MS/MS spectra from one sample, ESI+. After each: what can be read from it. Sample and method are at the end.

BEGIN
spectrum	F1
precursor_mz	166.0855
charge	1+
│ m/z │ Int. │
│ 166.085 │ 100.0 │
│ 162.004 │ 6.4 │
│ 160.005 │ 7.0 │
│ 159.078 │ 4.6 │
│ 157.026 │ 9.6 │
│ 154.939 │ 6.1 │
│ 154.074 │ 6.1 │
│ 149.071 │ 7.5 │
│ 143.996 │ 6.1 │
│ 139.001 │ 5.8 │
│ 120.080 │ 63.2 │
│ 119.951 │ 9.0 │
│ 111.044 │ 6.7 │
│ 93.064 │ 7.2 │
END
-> Ion C9H12NO2+, likely [M+H]+ of C9H11NO2; structure open. Confidence 0.90. It comes off at 0.8 min.
Assigned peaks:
  111.044: C6H7O2+
  120.080: C8H10N+
  166.085: precursor

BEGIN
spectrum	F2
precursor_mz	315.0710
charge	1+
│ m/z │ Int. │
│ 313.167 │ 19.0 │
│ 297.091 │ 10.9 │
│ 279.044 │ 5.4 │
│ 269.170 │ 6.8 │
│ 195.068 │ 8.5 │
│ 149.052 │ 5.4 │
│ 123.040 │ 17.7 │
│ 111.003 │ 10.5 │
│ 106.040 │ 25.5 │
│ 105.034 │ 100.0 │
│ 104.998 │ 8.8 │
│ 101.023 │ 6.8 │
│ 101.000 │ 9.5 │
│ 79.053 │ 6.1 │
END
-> The ion is C13H15O9+. This ion alone may not settle the call. Confidence 0.96. It comes off at 1.2 min.
Assigned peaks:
  79.053: C6H7+
  101.023: C4H5O3+
  105.034: C7H5O+

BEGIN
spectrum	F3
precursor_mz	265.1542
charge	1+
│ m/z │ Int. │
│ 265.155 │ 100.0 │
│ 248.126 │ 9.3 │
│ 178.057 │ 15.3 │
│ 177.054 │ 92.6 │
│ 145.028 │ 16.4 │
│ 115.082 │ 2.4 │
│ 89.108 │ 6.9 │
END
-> Level 2: Feruloylputrescine | C14H20N2O3 | [M+H]+ | COc1cc(C=CC(=O)NCCCCN)ccc1O. Class: Phenylpropanoids and polyketides / Cinnamic acids and derivatives. It comes off at 1.3 min.
Assigned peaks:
  89.108: C4H13N2+ (*NCCCCN)
  145.028: C9H5O2+
  177.054: C10H9O3+ feruloyl acylium
  248.126: C14H18NO3+
  265.155: precursor

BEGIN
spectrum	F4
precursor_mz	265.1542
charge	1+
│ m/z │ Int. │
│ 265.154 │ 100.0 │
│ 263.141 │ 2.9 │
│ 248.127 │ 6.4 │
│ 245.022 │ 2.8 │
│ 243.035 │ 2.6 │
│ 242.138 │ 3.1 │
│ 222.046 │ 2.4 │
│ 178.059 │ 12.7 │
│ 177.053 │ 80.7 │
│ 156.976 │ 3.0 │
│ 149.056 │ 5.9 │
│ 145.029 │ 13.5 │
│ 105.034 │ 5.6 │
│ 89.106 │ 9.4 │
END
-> [M+H]+ of C14H20N2O3: Feruloylputrescine, COc1cc(C=CC(=O)NCCCCN)ccc1O. Class: Cinnamic acids and derivatives. Confidence 0.95. It comes off at 1.4 min.
Assigned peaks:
  89.106: C4H13N2+ (*NCCCCN)
  105.034: C7H5O+
  145.029: C9H5O2+
  177.053: C10H9O3+ feruloyl acylium
  248.127: C14H18NO3+
  265.154: precursor
Structure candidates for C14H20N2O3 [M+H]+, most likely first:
  Feruloylputrescine, COc1cc(C=CC(=O)NCCCCN)ccc1O: 0.95
  none of these: 0.05

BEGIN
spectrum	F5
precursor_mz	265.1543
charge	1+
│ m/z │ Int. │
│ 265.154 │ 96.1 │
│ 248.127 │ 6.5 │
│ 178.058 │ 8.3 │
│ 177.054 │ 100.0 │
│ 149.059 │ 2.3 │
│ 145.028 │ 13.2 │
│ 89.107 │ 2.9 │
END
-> [M+H]+ of C14H20N2O3: Feruloylputrescine, COc1cc(C=CC(=O)NCCCCN)ccc1O. Confidence 0.99. It comes off at 1.5 min.
Assigned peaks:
  145.028: C9H5O2+
  177.054: C10H9O3+ feruloyl acylium
  248.127: C14H18NO3+
  265.154: precursor
Structure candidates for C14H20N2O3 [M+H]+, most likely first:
  Feruloylputrescine, COc1cc(C=CC(=O)NCCCCN)ccc1O: 0.99
  none of these: 0.01

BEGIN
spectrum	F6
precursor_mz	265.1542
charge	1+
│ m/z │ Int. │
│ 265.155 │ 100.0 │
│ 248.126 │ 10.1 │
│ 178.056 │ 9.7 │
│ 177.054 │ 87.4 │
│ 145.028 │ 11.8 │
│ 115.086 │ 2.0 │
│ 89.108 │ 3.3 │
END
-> Feruloylputrescine, C14H20N2O3, [M+H]+, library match (level 2). SMILES COc1cc(C=CC(=O)NCCCCN)ccc1O. Class: Phenylpropanoids and polyketides > Cinnamic acids and derivatives. It comes off at 1.5 min.
Assigned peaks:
  89.108: C4H13N2+ (*NCCCCN)
  115.086: C5H11N2O+ (*C(=O)NCCCCN)
  145.028: C9H5O2+
  177.054: C10H9O3+ feruloyl acylium
  248.126: C14H18NO3+
  265.155: precursor

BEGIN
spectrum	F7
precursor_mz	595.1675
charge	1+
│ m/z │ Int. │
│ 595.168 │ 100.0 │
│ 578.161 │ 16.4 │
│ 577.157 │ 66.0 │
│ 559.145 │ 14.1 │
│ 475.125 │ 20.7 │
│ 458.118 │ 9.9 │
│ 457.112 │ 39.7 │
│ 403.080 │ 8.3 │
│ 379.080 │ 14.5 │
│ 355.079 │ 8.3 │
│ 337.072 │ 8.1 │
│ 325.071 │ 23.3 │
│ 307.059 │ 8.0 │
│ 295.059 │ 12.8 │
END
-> Formula C27H30O15, ion [M+H]+. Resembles Vicenin 2 (O=c1cc(-c2ccc(O)cc2)oc2c(C3OC(CO)C(O)C(O)C3O)c(O)c(C3OC(CO)C(O)C(O)C3O)c(O)c12) but not peak for peak; possibly an isomer. It comes off at 1.8 min.
Assigned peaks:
  295.059: C17H11O5+
  307.059: C18H11O5+
  325.071: C18H13O6+
  337.072: C19H13O6+
  355.079: C19H15O7+
  457.112: C23H21O10+
  475.125: C23H23O11+
  559.145: C27H27O13+
  577.157: C27H29O14+
  595.168: precursor

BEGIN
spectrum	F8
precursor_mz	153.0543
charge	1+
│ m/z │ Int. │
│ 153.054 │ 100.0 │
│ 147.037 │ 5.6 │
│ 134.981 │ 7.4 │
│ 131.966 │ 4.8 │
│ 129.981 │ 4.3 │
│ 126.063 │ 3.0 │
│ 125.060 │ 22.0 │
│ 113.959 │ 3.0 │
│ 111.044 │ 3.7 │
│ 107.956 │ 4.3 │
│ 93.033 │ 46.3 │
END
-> Ion C8H9O3+, likely [M+H]+ of C8H8O3; structure open. Confidence 0.97. It comes off at 1.9 min.
Assigned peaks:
  93.033: C6H5O+
  111.044: C6H7O2+
  125.060: C7H9O2+
  153.054: precursor
Structure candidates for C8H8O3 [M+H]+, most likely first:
  Vanillin, COc1cc(C=O)ccc1O: 0.30
  (4-oxocyclohexa-2,5-dien-1-yl) acetate, CC(=O)OC1C=CC(=O)C=C1: 0.06
  4-acetyl-4-hydroxycyclohexa-2,5-dien-1-one, CC(=O)C1(O)C=CC(=O)C=C1: 0.04
  none of these: 0.60

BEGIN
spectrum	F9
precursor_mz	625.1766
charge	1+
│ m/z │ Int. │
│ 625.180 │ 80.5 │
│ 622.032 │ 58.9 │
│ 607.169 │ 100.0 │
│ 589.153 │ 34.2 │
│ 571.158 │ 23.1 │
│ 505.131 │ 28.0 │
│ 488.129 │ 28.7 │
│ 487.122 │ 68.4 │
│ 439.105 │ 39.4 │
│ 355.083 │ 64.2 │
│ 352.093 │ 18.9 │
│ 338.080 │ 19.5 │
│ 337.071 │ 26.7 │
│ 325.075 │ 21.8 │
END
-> The ion is C28H33O16+. Confidence 0.99. It comes off at 2.0 min.
Assigned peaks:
  325.075: C11H17O11+
  337.071: C19H13O6+
  439.105: C16H23O14+
  487.122: C24H23O11+
  505.131: C24H25O12+
  571.158: C25H31O15+
  589.153: C28H29O14+
  607.169: C28H31O15+
  625.180: precursor

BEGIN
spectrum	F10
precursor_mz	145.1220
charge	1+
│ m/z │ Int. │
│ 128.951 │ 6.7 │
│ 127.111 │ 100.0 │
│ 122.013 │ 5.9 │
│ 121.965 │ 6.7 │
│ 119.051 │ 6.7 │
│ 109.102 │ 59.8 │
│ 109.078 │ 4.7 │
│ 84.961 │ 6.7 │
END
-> Ion C8H17O2+, likely [M+H]+ of C8H16O2; structure open. Confidence 0.97. It comes off at 2.0 min.
Assigned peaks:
  109.102: C8H13+
  127.111: C8H15O+

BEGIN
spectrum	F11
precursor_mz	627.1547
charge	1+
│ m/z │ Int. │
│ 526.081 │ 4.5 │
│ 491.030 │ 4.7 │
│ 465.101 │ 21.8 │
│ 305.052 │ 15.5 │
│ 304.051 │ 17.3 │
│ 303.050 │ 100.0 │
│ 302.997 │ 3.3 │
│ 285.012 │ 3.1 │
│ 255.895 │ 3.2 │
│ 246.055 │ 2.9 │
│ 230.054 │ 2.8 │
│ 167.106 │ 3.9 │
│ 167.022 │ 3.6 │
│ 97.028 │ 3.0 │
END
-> Ion C27H31O17+, likely [M+H]+ of C27H30O17; structure open. Class: Flavonoids. Confidence 0.90. It comes off at 2.0 min.
Assigned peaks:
  303.050: C15H11O7+
  465.101: C21H21O12+
  491.030: C17H15O17+
Structure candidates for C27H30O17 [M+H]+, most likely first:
  q-Gal-glu, O=c1c(OC2OC(CO)C(O)C(O)C2O)c(-c2ccc(O)c(O)c2)oc2cc(OC3OC(CO)C(O)C(O)C3O)cc(O)c12: 0.41
  Quercetin-3,4'-O-di-beta-glucoside, O=c1c(OC2OC(CO)C(O)C(O)C2O)c(-c2ccc(OC3OC(CO)C(O)C(O)C3O)c(O)c2)oc2cc(O)cc(O)c12: 0.08
  Linocinamarin, O=c1c(OC2OC(CO)C(O)C(O)C2O)c(-c2ccc(O)cc2)oc2c(OC3OC(CO)C(O)C(O)C3O)c(O)cc(O)c12: 0.07
  Quercetin 3-gentiobioside, O=c1c(OC2OC(COC3OC(CO)C(O)C(O)C3O)C(O)C(O)C2O)c(-c2ccc(O)c(O)c2)oc2cc(O)cc(O)c12: 0.04
  none of these: 0.40

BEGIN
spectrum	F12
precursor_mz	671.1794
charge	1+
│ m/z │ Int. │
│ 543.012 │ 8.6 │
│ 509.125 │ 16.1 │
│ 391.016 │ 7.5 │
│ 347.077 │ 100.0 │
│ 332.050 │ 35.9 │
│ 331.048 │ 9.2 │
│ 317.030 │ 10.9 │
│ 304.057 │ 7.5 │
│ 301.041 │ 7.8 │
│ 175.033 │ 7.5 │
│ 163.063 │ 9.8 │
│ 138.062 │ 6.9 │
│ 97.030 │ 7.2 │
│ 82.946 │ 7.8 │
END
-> Ion C29H35O18+, likely [M+H]+ of C29H34O18; structure open. Confidence 0.83. It comes off at 2.3 min.
Assigned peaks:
  301.041: C8H13O12+
  317.030: C15H9O8+
  331.048: C9H15O13+
  347.077: C17H15O8+
  391.016: C13H11O14+
  509.125: C23H25O13+

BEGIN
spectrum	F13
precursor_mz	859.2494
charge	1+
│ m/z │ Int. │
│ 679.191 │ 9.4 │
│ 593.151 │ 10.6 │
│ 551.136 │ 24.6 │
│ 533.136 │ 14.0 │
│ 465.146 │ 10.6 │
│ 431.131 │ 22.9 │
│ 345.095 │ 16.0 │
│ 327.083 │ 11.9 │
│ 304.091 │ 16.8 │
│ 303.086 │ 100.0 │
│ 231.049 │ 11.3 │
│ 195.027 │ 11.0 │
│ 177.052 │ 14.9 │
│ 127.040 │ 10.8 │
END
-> Ion C37H47O23+, likely [M+H]+ of C37H46O23; structure open. Class: Flavonoids. Confidence 0.91. It comes off at 2.5 min.
Assigned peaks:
  127.040: C6H7O3+
  195.027: C9H7O5+
  231.049: C9H11O7+
  303.086: C16H15O6+
  327.083: C18H15O6+
  345.095: C18H17O7+
  431.131: C22H23O9+
  533.136: C18H29O18+
  551.136: C25H27O14+

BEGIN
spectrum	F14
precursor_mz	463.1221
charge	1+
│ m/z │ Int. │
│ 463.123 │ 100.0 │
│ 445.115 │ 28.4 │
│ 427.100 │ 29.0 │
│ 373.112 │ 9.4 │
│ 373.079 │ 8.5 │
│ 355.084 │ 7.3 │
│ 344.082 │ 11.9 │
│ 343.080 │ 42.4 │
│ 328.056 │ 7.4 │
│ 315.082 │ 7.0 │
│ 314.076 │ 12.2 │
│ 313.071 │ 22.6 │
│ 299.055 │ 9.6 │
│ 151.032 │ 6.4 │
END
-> The ion is C22H23O11+. Confidence 0.99. It comes off at 2.5 min.
Assigned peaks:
  299.055: C16H11O6+
  313.071: C17H13O6+
  315.082: C17H15O6+
  343.080: C18H15O7+
  427.100: C22H19O9+
  445.115: C22H21O10+
  463.123: precursor

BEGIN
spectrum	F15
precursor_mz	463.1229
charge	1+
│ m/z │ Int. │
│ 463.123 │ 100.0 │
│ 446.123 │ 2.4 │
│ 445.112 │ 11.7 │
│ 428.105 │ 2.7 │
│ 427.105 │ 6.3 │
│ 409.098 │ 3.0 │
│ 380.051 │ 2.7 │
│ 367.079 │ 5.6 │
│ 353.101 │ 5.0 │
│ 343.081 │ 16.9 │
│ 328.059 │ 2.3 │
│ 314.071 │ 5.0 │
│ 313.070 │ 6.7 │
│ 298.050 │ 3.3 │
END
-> The ion is C22H23O11+. Confidence 0.98. It comes off at 2.5 min.
Assigned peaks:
  313.070: C17H13O6+
  343.081: C18H15O7+
  353.101: C20H17O6+
  367.079: C20H15O7+
  445.112: C22H21O10+
  463.123: precursor

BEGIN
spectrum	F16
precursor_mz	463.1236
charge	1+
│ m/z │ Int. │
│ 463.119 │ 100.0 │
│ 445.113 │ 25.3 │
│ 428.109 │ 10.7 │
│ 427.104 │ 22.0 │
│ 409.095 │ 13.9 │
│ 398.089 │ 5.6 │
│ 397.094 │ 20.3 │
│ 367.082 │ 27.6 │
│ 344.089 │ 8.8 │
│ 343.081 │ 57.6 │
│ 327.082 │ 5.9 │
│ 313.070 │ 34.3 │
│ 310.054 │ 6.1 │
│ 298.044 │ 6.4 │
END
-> The ion is C22H23O11+. Confidence 1.00. It comes off at 2.5 min.
Assigned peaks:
  313.070: C17H13O6+
  327.082: C18H15O6+
  343.081: C18H15O7+
  367.082: C20H15O7+
  397.094: C21H17O8+
  427.104: C22H19O9+
  445.113: C22H21O10+
  463.119: precursor

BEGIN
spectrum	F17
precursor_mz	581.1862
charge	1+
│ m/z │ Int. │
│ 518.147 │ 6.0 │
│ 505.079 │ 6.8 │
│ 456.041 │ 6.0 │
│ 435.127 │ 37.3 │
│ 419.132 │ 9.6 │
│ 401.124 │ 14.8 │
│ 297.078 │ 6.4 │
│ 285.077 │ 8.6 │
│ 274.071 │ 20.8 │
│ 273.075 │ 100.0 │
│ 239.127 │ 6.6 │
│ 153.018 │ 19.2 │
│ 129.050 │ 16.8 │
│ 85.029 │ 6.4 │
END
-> The ion is C27H33O14+. Class: Flavonoids. Confidence 1.00. It comes off at 2.6 min.
Assigned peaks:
  85.029: C4H5O2+
  153.018: C7H5O4+
  239.127: C13H19O4+
  273.075: C15H13O5+
  285.077: C16H13O5+
  297.078: C10H17O10+
  401.124: C21H21O8+
  419.132: C21H23O9+
  435.127: C21H23O10+
Structure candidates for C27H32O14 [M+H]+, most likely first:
  Naringenin-7-O-rutinoside, CC1OC(OCC2OC(Oc3cc(O)c4c(c3)OC(c3ccc(O)cc3)CC4=O)C(O)C(O)C2O)C(O)C(O)C1O: 0.10
  CC1OC(Oc2cc(O)c3c(c2)OC(c2ccc(O)cc2)CC3=O)C(OC2OC(CO)C(O)C(O)C2O)C(O)C1O: 0.03
  none of these: 0.87

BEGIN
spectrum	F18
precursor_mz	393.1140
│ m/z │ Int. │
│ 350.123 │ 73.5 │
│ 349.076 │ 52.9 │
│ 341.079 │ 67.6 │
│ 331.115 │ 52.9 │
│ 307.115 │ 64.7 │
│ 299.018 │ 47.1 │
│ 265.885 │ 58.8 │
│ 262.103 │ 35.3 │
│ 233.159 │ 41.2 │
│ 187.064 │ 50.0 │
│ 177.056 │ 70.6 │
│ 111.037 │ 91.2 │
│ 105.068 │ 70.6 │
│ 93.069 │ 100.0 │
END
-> Unknown. It comes off at 2.6 min.

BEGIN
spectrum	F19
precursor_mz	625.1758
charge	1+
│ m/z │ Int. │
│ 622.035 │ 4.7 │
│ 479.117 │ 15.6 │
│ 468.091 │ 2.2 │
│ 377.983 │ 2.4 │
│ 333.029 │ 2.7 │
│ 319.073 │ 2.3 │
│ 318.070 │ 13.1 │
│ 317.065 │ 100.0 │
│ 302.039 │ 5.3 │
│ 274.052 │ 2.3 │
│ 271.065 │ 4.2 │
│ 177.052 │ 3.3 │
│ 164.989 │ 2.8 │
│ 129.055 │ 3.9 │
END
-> Tentative: isorhamnetin-3-O-rutinoside (C28H32O16, [M+H]+), OC1C(COC2OC(C)C(O)C(O)C2O)OC(Oc2c(-c3ccc(O)c(OC)c3)oc3cc(O)cc(O)c3c2=O)C(O)C1O, or a close isomer. Could also be Isorhamnetin 3-O-neohesperidoside (COc1cc(-c2oc3cc(O)cc(O)c3c(=O)c2OC2OC(CO)C(O)C(O)C2OC2OC(C)C(O)C(O)C2O)ccc1O). It comes off at 2.7 min.
Assigned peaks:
  129.055: C6H9O3+
  317.065: C16H13O7+
  479.117: C22H23O12+

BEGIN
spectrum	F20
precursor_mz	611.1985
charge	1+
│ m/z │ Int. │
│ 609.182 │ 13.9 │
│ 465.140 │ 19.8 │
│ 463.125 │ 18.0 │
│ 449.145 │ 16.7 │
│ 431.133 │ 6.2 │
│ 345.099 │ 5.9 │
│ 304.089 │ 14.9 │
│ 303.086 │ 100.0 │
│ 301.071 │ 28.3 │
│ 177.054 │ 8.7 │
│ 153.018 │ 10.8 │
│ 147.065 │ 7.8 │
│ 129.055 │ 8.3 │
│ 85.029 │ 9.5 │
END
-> Tentative: Hesperidin (C28H34O15, [M+H]+), COc1ccc(C2CC(=O)c3c(O)cc(OC4OC(COC5OC(C)C(O)C(O)C5O)C(O)C(O)C4O)cc3O2)cc1O, or a close isomer. Could also be Neohesperidin (COc1ccc(C2CC(=O)c3c(O)cc(OC4OC(CO)C(O)C(O)C4OC4OC(C)C(O)C(O)C4O)cc3O2)cc1O). Belongs to Phenylpropanoids and polyketides / Flavonoids. It comes off at 2.8 min.
Assigned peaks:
  85.029: C4H5O2+
  129.055: C6H9O3+
  147.065: C6H11O4+
  153.018: C7H5O4+
  177.054: C10H9O3+
  303.086: C16H15O6+
  431.133: C22H23O9+
  449.145: C22H25O10+
  465.140: C22H25O11+

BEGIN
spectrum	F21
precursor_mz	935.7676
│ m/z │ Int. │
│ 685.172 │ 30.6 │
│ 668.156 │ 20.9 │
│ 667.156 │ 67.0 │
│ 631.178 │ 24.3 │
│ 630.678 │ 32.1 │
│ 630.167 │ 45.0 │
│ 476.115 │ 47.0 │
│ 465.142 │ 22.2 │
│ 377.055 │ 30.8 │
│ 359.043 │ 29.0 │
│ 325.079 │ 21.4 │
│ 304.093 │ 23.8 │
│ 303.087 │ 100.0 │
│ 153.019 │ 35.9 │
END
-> No annotation. It comes off at 2.8 min.

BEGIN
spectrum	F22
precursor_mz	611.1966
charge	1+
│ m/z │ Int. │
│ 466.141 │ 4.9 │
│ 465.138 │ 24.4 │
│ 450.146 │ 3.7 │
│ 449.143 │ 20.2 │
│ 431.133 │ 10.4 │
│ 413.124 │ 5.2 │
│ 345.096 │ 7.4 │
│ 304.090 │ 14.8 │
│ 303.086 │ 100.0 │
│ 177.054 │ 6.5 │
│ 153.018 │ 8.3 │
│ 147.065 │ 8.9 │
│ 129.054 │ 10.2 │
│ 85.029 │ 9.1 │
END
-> C28H34O15, seen as [M+H]+. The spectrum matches Hesperidin, COc1ccc(C2CC(=O)c3c(O)cc(OC4OC(COC5OC(C)C(O)C(O)C5O)C(O)C(O)C4O)cc3O2)cc1O (MSI level 2). Could also be Neohesperidin (COc1ccc(C2CC(=O)c3c(O)cc(OC4OC(CO)C(O)C(O)C4OC4OC(C)C(O)C(O)C4O)cc3O2)cc1O). It comes off at 2.8 min.
Assigned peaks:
  85.029: C4H5O2+
  129.054: C6H9O3+
  147.065: C6H11O4+
  153.018: C7H5O4+
  177.054: C10H9O3+
  303.086: C16H15O6+
  345.096: C18H17O7+
  431.133: C22H23O9+
  449.143: C22H25O10+
  465.138: C22H25O11+

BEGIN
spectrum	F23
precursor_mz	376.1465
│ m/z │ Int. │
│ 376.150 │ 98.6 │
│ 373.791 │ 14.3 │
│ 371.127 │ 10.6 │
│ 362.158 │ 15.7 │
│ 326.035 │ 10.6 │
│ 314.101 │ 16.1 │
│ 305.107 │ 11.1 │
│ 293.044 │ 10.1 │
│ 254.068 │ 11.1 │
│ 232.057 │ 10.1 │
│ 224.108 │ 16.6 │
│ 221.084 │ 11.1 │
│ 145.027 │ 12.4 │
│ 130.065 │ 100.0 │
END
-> Unknown. It comes off at 3.9 min.

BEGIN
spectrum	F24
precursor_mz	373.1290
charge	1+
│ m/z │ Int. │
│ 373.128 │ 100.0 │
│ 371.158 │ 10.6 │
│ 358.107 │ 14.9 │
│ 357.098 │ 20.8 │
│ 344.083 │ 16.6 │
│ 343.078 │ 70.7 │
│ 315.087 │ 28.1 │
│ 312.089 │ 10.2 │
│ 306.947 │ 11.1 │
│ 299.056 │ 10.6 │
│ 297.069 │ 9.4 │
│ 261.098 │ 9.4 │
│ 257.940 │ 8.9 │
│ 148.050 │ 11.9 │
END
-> The ion is C20H21O7+. Confidence 0.93. It comes off at 4.5 min.
Assigned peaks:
  299.056: C16H11O6+
  315.087: C17H15O6+
  343.078: C18H15O7+
  357.098: C19H17O7+
  373.128: precursor
Structure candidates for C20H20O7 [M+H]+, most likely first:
  Sinensetin, COc1ccc(-c2cc(=O)c3c(OC)c(OC)c(OC)cc3o2)cc1OC: 0.06
  Tangeritin, COc1ccc(-c2cc(=O)c3c(OC)c(OC)c(OC)c(OC)c3o2)cc1: 0.04
  Auranetin, COc1ccc(-c2oc3c(OC)c(OC)c(OC)cc3c(=O)c2OC)cc1: 0.03
  none of these: 0.87

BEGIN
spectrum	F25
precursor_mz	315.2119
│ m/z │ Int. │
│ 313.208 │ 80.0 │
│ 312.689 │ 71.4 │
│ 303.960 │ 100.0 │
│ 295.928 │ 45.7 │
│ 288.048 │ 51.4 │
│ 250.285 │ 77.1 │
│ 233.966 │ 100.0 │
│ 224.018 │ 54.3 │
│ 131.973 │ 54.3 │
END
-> Unknown. It comes off at 4.6 min.

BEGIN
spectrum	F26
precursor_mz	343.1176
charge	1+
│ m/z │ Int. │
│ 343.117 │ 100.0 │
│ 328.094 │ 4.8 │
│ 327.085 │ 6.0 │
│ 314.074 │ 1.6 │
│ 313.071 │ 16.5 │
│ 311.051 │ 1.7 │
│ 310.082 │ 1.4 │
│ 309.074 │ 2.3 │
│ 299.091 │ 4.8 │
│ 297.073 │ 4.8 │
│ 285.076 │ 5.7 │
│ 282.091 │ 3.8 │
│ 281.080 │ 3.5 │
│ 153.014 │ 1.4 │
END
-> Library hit: Scutellarein tetramethyl ether; C19H18O6; [M+H]+; COc1ccc(-c2cc(=O)c3c(OC)c(OC)c(OC)cc3o2)cc1. Compound class: Flavonoids. It comes off at 5.3 min.
Assigned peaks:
  281.080: C17H13O4+
  285.076: C16H13O5+
  297.073: C17H13O5+
  299.091: C17H15O5+
  309.074: C18H13O5+
  313.071: C17H13O6+
  327.085: C18H15O6+
  343.117: precursor

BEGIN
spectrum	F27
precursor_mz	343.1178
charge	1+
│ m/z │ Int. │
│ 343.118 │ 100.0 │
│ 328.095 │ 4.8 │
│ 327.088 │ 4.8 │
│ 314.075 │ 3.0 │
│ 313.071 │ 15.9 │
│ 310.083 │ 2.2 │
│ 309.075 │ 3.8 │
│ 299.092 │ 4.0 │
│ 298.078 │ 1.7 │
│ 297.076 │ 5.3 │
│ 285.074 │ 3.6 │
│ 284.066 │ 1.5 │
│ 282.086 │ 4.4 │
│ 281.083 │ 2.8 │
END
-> [M+H]+, C19H18O6, COc1ccc(-c2cc(=O)c3c(OC)c(OC)c(OC)cc3o2)cc1, Scutellarein tetramethyl ether [level 2]. Compound class: Phenylpropanoids and polyketides > Flavonoids. It comes off at 5.3 min.
Assigned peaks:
  285.074: C16H13O5+
  297.076: C17H13O5+
  299.092: C17H15O5+
  309.075: C18H13O5+
  313.071: C17H13O6+
  327.088: C18H15O6+
  343.118: precursor

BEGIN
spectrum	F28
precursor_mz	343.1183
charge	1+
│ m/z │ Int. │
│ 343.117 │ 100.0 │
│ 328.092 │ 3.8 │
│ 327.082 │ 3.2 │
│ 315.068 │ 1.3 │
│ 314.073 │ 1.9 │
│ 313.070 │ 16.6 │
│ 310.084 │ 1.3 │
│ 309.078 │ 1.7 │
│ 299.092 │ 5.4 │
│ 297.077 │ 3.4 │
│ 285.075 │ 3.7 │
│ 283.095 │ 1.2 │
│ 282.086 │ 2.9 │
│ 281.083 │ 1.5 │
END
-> Formula C19H18O6, ion [M+H]+. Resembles Scutellarein tetramethyl ether (COc1ccc(-c2cc(=O)c3c(OC)c(OC)c(OC)cc3o2)cc1) but not peak for peak; possibly an isomer. Could also be 7,3',4',5'-tetramethoxyflavone (COc1ccc2c(=O)cc(-c3cc(OC)c(OC)c(OC)c3)oc2c1). Class: Phenylpropanoids and polyketides / Flavonoids. It comes off at 5.3 min.
Assigned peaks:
  285.075: C16H13O5+
  297.077: C17H13O5+
  299.092: C17H15O5+
  313.070: C17H13O6+
  327.082: C18H15O6+
  343.117: precursor

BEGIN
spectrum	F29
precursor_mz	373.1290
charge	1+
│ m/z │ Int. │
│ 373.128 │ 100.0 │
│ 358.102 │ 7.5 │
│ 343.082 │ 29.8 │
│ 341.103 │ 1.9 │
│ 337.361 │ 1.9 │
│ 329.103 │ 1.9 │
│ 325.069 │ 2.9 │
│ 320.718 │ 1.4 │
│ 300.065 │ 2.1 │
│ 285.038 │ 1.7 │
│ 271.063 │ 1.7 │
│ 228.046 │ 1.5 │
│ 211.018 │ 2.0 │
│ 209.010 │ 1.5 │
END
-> Ion C20H21O7+, likely [M+H]+ of C20H20O7; structure open. Class: Flavonoids. Confidence 0.96. It comes off at 5.7 min.
Assigned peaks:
  285.038: C15H9O6+
  325.069: C18H13O6+
  329.103: C18H17O6+
  341.103: C19H17O6+
  343.082: C18H15O7+
  373.128: precursor
Structure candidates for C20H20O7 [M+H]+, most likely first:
  Tangeritin, COc1ccc(-c2cc(=O)c3c(OC)c(OC)c(OC)c(OC)c3o2)cc1: 0.26
  Auranetin, COc1ccc(-c2oc3c(OC)c(OC)c(OC)cc3c(=O)c2OC)cc1: 0.04
  none of these: 0.70

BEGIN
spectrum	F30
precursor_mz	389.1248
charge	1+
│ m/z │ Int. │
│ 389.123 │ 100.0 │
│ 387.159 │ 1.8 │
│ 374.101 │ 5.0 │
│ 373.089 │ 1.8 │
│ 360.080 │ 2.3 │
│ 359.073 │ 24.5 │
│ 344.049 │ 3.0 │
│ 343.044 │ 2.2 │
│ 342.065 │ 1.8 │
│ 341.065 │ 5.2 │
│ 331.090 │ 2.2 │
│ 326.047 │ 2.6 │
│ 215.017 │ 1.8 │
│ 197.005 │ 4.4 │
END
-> 5-Demethylnobiletin, COc1ccc(-c2cc(=O)c3c(O)c(OC)c(OC)c(OC)c3o2)cc1OC or a close isomer (C20H20O8, [M+H]+). Class: Flavonoids. Confidence 0.95. It comes off at 6.0 min.
Assigned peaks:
  215.017: C8H7O7+
  341.065: C18H13O7+
  359.073: C18H15O8+
  373.089: C19H17O8+
  389.123: precursor
Structure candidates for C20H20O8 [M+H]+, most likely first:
  5-Demethylnobiletin, COc1ccc(-c2cc(=O)c3c(O)c(OC)c(OC)c(OC)c3o2)cc1OC: 0.41
  UNII-8YB4C23QVN, COc1ccc(-c2cc(=O)c3c(OC)c(OC)c(O)c(OC)c3o2)cc1OC: 0.07
  none of these: 0.52

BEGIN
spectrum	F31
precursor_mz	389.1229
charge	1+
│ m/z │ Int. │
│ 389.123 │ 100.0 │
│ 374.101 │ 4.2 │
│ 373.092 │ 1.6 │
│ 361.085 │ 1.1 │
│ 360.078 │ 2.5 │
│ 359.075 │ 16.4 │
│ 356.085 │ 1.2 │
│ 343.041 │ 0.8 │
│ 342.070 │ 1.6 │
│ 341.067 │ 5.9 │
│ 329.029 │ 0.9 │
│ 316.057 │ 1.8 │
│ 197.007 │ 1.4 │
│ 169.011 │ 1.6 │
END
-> 5-Demethylnobiletin, C20H20O8, [M+H]+, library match (level 2). SMILES COc1ccc(-c2cc(=O)c3c(O)c(OC)c(OC)c(OC)c3o2)cc1OC. It comes off at 6.0 min.
Assigned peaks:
  169.011: C7H5O5+
  197.007: C8H5O6+
  341.067: C18H13O7+
  359.075: C18H15O8+
  373.092: C19H17O8+
  389.123: precursor

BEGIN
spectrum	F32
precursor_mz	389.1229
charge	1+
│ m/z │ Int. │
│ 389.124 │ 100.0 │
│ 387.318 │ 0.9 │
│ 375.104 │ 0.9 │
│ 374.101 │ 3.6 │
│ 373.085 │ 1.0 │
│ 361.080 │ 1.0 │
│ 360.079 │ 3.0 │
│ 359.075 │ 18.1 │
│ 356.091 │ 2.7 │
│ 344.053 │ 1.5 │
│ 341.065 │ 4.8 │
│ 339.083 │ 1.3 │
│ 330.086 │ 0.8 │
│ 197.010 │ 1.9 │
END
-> [M+H]+ of C20H20O8. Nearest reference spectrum 5-Demethylnobiletin, COc1ccc(-c2cc(=O)c3c(O)c(OC)c(OC)c(OC)c3o2)cc1OC; the fit is partial, so an isomer is as likely. It comes off at 6.1 min.
Assigned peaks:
  339.083: C19H15O6+
  341.065: C18H13O7+
  359.075: C18H15O8+
  389.124: precursor

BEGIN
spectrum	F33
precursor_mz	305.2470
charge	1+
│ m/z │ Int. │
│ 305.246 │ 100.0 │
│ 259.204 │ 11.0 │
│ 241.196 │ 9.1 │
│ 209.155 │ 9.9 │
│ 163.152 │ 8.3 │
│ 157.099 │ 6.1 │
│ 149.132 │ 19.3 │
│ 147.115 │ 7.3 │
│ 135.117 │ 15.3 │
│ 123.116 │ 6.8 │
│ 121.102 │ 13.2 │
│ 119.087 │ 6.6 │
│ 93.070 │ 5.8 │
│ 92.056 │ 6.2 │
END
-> The ion is C20H33O2+. Confidence 0.99. It comes off at 8.7 min.
Assigned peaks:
  93.070: C7H9+
  121.102: C9H13+
  123.116: C9H15+
  135.117: C10H15+
  147.115: C11H15+
  149.132: C11H17+
  241.196: C18H25+
  259.204: C18H27O+
  305.246: precursor

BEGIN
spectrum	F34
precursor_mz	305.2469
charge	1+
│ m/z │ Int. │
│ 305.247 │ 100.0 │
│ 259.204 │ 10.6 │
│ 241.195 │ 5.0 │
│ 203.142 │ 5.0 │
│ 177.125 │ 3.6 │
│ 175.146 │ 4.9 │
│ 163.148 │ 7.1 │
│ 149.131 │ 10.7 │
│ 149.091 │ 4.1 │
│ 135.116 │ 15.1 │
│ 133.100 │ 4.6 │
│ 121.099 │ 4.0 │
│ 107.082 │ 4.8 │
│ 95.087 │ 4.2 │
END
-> The ion is C20H33O2+. Confidence 0.99. It comes off at 8.8 min.
Assigned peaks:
  95.087: C7H11+
  133.100: C10H13+
  135.116: C10H15+
  149.131: C11H17+
  163.148: C12H19+
  175.146: C13H19+
  177.125: C12H17O+
  203.142: C14H19O+
  241.195: C18H25+
  259.204: C18H27O+
  305.247: precursor

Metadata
Organism or sample type: Citrus sinensis
Instrument: maXis 4G
Study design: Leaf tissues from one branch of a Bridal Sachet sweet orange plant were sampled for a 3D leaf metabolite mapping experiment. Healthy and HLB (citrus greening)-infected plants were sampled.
Extract: ethanol (100%)
Material: leaf
Dataset: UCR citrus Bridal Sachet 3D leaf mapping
